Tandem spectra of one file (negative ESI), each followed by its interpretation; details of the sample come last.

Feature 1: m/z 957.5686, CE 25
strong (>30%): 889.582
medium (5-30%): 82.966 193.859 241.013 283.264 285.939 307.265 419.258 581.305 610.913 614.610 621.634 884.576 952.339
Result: Ion formula C48H87NaO15P-; adduct and structure open. Likely class: Glycerophospholipids. This ion alone may not settle the call. tR 9.3 min.
Assigned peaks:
889.582: C47H86O13P- loss of CHNaO2
621.634: C45H81-
419.258: C28H35O3-
307.265: C20H35O2-
283.264: C18H35O2-

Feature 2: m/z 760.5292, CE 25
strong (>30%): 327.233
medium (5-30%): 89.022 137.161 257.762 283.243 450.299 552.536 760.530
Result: C44H75NO7P-; most likely C44H76NO7P as [M-H]-. No structure assigned. Likely class: Glycerophospholipids. tR 9.5 min.
Assigned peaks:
760.530: precursor
552.536: C35H70NO3-
450.299: C22H45NO6P-
327.233: C22H31O2-
283.243: C21H31-

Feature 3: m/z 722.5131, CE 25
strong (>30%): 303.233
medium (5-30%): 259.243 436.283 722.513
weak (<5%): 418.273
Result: Ion formula C41H73NO7P-; adduct and structure open. Likely class: Glycerophospholipids. tR 9.2 min.
Assigned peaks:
722.513: precursor
436.283: C21H43NO6P-
418.273: C21H41NO5P-
303.233: C20H31O2-
259.243: C19H31-

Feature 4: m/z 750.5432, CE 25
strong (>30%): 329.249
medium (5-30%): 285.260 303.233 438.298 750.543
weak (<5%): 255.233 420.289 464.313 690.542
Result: [M-H]- of PE O-38:5, C43H78NO7P. tR 9.5 min.
Assigned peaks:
750.543: precursor
464.313: C23H47NO6P-
438.298: C21H45NO6P-
420.289: C21H43NO5P-
329.249: C22H33O2-
303.233: C20H31O2-

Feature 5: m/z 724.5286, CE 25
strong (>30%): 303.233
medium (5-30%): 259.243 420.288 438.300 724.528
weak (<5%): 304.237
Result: Ion formula C41H75NO7P-; adduct and structure open. Likely class: Glycerophospholipids. tR 9.4 min.
Assigned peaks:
724.528: precursor
438.300: C21H45NO6P-
420.288: C21H43NO5P-
303.233: C20H31O2-
259.243: C19H31-

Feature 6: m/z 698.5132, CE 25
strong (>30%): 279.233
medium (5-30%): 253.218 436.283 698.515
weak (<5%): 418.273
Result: Ion formula C39H73NO7P-; adduct and structure open. Likely class: Glycerophospholipids. tR 9.4 min.
Assigned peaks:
698.515: precursor
436.283: C21H43NO6P-
279.233: C18H31O2-
253.218: C16H29O2-

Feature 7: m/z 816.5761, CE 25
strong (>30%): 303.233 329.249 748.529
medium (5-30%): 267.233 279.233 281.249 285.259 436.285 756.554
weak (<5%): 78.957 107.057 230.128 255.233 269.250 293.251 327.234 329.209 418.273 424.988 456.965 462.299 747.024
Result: Best ion formula, uncertain: C44H83NO10P-. tR 9.2 min.
Assigned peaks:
756.554: C42H79NO8P- loss of C2H4O2
748.529: C43H75NO7P- loss of CH8O3
436.285: C28H38NO3-
329.249: C22H33O2-
303.233: C20H31O2-
285.259: C21H33-
281.249: C18H33O2-
279.233: C18H31O2-
267.233: C17H31O2-
255.233: C16H31O2-

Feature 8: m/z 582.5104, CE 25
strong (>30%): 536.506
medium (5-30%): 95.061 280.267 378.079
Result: Ion formula C35H68NO5-; adduct and structure open. Likely class: Sphingolipids. tR 9.6 min.
Assigned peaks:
536.506: C34H66NO3- loss of CH2O2

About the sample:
Organism: Homo sapiens
MS platform: Thermo Q Exactive Orbitrap
Sample metadata: a blank or control run
Method: negative ion mode
Genotype: control shRNA (shNC)
Material: renal cancer cells
Extract: methanol-chloroform lipid extraction
Medium: DMEM with 10% fetal bovine serum
Strain: RCC4
Study: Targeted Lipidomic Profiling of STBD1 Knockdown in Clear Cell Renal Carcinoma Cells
